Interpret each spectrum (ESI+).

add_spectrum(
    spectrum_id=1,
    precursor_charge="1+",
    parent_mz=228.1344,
    data={113.033: 105, 113.104: 48, 116.069: 93, 141.101: 129, 145.928: 70, 164.107: 20, 169.096: (195, "C8H13N2O2+ (loss of C2H5NO)"), 210.044: 47, 211.107: (999, "C10H15N2O3+ (loss of NH3)"), 228.136: (56, "C10H18N3O3+ (precursor)")}
)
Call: Ion C10H18N3O3+, likely [M+H]+ of C10H17N3O3; structure open. (p = 0.92). Eluted at 2.7 min.
Chance of each structure for C10H17N3O3 [M+H]+: CC(C)CC1NC(=O)C(CC(N)=O)NC1=O (11%) | Cordycedipeptide A, CCC(C)C1NC(=O)C(CC(N)=O)NC1=O (8%) | none of these (81%)

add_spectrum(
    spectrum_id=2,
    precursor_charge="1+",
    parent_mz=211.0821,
    data={42.033: (75, "C2H4N+"), 56.036: 71, 56.964: 40, 67.028: 23, 69.044: (95, "C3H5N2+"), 73.040: (38, "C2H5N2O+"), 97.040: (96, "C4H5N2O+"), 97.063: 72, 97.093: 12, 113.034: (55, "C4H5N2O2+ (loss of C4H6N2O)"), 114.092: 20, 126.066: (164, "C5H8N3O+ (loss of C3H3NO2)"), 136.048: 25, 140.044: (36, "C5H6N3O2+ (loss of C3H5NO)"), 142.062: 152, 154.061: (567, "C6H8N3O2+ (loss of C2H3NO)"), 163.088: 20, 183.089: 199, 183.153: 17, 196.059: (69, "C7H8N4O3+•"), 211.083: (999, "C8H11N4O3+ (precursor)")}
)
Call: Ion C8H11N4O3+, likely [M+H]+ of C8H10N4O3; structure open. Class: Imidazopyrimidines. (p = 0.95). Eluted at 3.0 min.
Chance of each structure for C8H10N4O3 [M+H]+: 1,3,9-trimethyluric acid, Cn1c(=O)c2[nH]c(=O)n(C)c2n(C)c1=O (18%) | 1,3,7-trimethyluric acid, Cn1c(=O)c2c(nc(O)n2C)n(C)c1=O (17%) | 1,7,9-trimethyl-3H-purine-2,6,8-trione, Cn1c(=O)[nH]c2c(c1=O)n(C)c(=O)n2C (4%) | none of these (61%)

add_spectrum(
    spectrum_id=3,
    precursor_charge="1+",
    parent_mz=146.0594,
    data={51.022: (164, "C4H3+ (loss of C5H5NO)"), 53.002: (176, "C3HO+ (loss of C6H7N)"), 56.965: 72, 65.038: (54, "C5H5+ (loss of C4H3NO)"), 77.039: (999, "C6H5+ (loss of C3H3NO)"), 77.072: 26, 89.038: 35, 90.045: 99, 91.054: (423, "C7H7+ (loss of C2HNO)"), 101.038: (69, "C8H5+ (loss of CH3NO)"), 104.048: 68, 117.057: (138, "C8H7N+•"), 118.064: 83}
)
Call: Composition C9H8NO+; not identified further. (p = 1.00). Eluted at 3.0 min.

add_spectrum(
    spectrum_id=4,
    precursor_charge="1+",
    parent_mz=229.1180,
    data={57.070: (70, "C4H9+"), 69.069: (223, "C5H9+"), 70.029: (54, "C3H4NO+"), 73.039: (101, "C2H5N2O+"), 84.083: 27, 85.039: (598, "C3H5N2O+"), 85.088: 23, 86.096: (393, "C5H12N+"), 88.040: (69, "C3H6NO2+"), 88.982: 81, 95.085: (42, "C7H11+"), 97.083: 23, 110.015: 125, 112.074: 71, 113.034: (351, "C4H5N2O2+"), 113.106: (189, "C6H13N2+"), 115.938: 85, 139.085: 86, 141.101: (999, "C7H13N2O+ (loss of C3H4O3)"), 155.169: 25, 156.102: 39, 157.089: 40, 165.103: 57, 169.096: (149, "C8H13N2O2+ (loss of C2H4O2)"), 169.155: 21}
)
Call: Ion C10H17N2O4+, likely [M+H]+ of C10H16N2O4; structure open. Class: Carboxylic acids and derivatives. (p = 0.95). Eluted at 3.1 min.
Chance of each structure for C10H16N2O4 [M+H]+: 2-(5-butan-2-yl-3,6-dioxopiperazin-2-yl)acetic acid, CCC(C)C1NC(=O)C(CC(=O)O)NC1=O (in silico) (10%) | CC(C)CC1NC(=O)C(CC(=O)O)NC1=O (9%) | none of these (81%)

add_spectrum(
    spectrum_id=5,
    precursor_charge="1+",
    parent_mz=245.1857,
    data={41.038: (347, "C3H5+"), 44.049: (519, "C2H6N+"), 58.064: (46, "C3H8N+"), 69.070: (482, "C5H9+"), 85.029: (59, "C4H5O2+"), 86.096: (999, "C5H12N+"), 126.034: 118, 126.995: 136, 137.074: 37}
)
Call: Ion C12H25N2O3+, likely [M+H]+ of C12H24N2O3; structure open. Class: Carboxylic acids and derivatives. (p = 0.98). Eluted at 3.3 min.

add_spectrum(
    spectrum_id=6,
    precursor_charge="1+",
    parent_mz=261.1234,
    data={43.053: 43, 69.044: 26, 70.065: (999, "C4H8N+ pyrrolinium (proline/pyrrolidine immonium)"), 87.025: 29, 98.062: 34, 107.049: (257, "C7H7O+ hydroxybenzyl"), 113.070: (31, "C5H9N2O+"), 114.036: 116, 114.923: 23, 119.049: (106, "C8H7O+"), 136.075: (642, "C8H10NO+ tyrosine immonium"), 147.041: 41, 154.073: (240, "C7H10N2O2+•"), 155.081: (334, "C7H11N2O2+ (*C1N=C(O)C2CCCN2C1=O)"), 169.047: 37, 188.108: (94, "C12H14NO+ (loss of C2H3NO2)"), 205.133: 47, 215.052: 40, 215.117: 39, 261.121: (141, "C14H17N2O3+ (precursor)")}
)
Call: cyclo(tyrosyl-prolyl), C14H16N2O3, [M+H]+, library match (level 2). SMILES O=C1C(Cc2ccc(O)cc2)N=C(O)C2CCCN12. Eluted at 3.4 min.

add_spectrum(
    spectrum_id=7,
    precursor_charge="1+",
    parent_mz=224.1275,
    data={56.942: 43, 58.065: (91, "C3H8N+"), 77.036: 64, 79.054: (48, "C6H7+"), 91.054: (230, "C7H7+"), 93.070: (999, "C7H9+"), 93.123: 21, 94.073: 135, 97.946: 327, 100.933: 21, 103.053: 107, 131.050: (97, "C9H7O+ (loss of C3H11NO2)"), 137.961: 154, 144.079: 21, 155.013: 22, 165.053: 215, 188.035: 26, 224.128: (118, "C12H18NO3+ (precursor)")}
)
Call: Composition C12H18NO3+; not identified further. (p = 0.99). Eluted at 3.6 min.

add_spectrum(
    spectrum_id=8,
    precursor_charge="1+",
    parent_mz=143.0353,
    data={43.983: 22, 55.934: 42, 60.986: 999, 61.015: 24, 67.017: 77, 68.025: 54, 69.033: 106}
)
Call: No annotation. Eluted at 3.7 min.

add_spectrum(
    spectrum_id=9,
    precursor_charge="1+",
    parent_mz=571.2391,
    data={115.054: (78, "C9H7+"), 130.065: (357, "C9H8N+"), 131.070: 36, 132.080: (195, "C9H10N+"), 134.058: 65, 159.090: 215, 170.060: (193, "C11H8NO+"), 172.075: (71, "C11H10NO+"), 177.053: (54, "C10H9O3+"), 192.065: (93, "C10H10NO3+"), 194.081: (999, "C10H12NO3+"), 195.082: 57, 206.081: (102, "C11H12NO3+"), 222.077: 822, 239.102: 40, 250.071: 20, 277.084: 39, 303.116: 25, 359.124: (48, "C18H19N2O6+"), 363.130: 20, 378.165: 30, 383.142: 47, 385.158: (66, "C17H25N2O8+"), 496.124: 28}
)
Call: Ion C28H35N4O9+, likely [M+H]+ of C28H34N4O9; structure open. Class: Carboxylic acids and derivatives. (p = 0.93). Eluted at 4.1 min.
Chance of each structure for C28H34N4O9 [M+H]+: TMC-2A, COc1c(O)cc2c(c1O)CN(C(=O)C(N)Cc1c[nH]c3ccccc13)C(C(=O)NC(CC(CO)CO)C(=O)O)C2 (50%) | COc1cc2c(c(O)c1O)CC(C(=O)NC(CC(CO)CO)C(=O)O)N(C(=O)C(N)Cc1c[nH]c3ccccc13)C2 (in silico) (4%) | none of these (46%)

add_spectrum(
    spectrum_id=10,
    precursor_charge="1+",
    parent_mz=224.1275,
    data={58.065: (344, "C3H8N+"), 77.039: (999, "C6H5+"), 77.081: 49, 79.053: (233, "C6H7+"), 91.054: (167, "C7H7+"), 93.067: 62, 97.969: 247, 98.943: 484, 105.034: (201, "C7H5O+"), 119.048: (759, "C8H7O+"), 121.063: 129, 132.041: 243, 137.964: 274, 141.935: 457, 165.054: (556, "C9H9O3+ (loss of C3H9N)"), 165.107: 23, 180.982: 241, 224.126: (228, "C12H18NO3+ (precursor)")}
)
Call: Composition C12H18NO3+; not identified further. (p = 0.99). Eluted at 4.2 min.

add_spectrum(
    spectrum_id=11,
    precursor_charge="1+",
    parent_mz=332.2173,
    data={86.096: 40, 102.055: 22, 120.065: (154, "C4H10NO3+"), 143.119: 78, 144.103: 42, 162.112: (999, "C7H16NO3+"), 171.113: (87, "C8H15N2O2+"), 219.921: 27, 229.120: 65, 244.161: 30, 257.186: (67, "C13H25N2O3+ (loss of C2H5NO2)"), 272.161: 119, 314.207: (660, "C15H28N3O4+ (loss of H2O)"), 332.218: (34, "C15H30N3O5+ (precursor)")}
)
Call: Ion C15H30N3O5+, likely [M+H]+ of C15H29N3O5; structure open. (p = 0.99). Eluted at 4.3 min.

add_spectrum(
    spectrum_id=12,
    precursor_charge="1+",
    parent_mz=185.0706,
    data={71.048: 26, 82.942: 73, 98.961: 154, 99.968: 28, 130.065: 33, 141.101: 45, 144.079: 70, 167.060: (87, "C11H7N2+ (loss of H2O)"), 168.068: (999, "C11H8N2+•"), 185.070: (315, "C11H9N2O+ (precursor)")}
)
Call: Ion C11H9N2O+, likely [M+H]+ of C11H8N2O; structure open. (p = 0.95). Eluted at 4.8 min.
Chance of each structure for C11H8N2O [M+H]+: OC1C=Cc2ncnc3cccc1c23 (in silico) (5%) | Oc1cc2cccnc2c2[nH]ccc12 (in silico) (3%) | OC1C=Cc2cccc3ncnc1c23 (in silico) (3%) | none of these (89%)

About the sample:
Species: Aspergillus section Flavi
Acquired on: Agilent Quadrupole Time-of-Flight LC/MS
Extract: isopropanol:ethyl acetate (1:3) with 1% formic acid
Material: agar culture plugs
Medium: Czapek yeast agar (CYA)
Time: 7 days
Data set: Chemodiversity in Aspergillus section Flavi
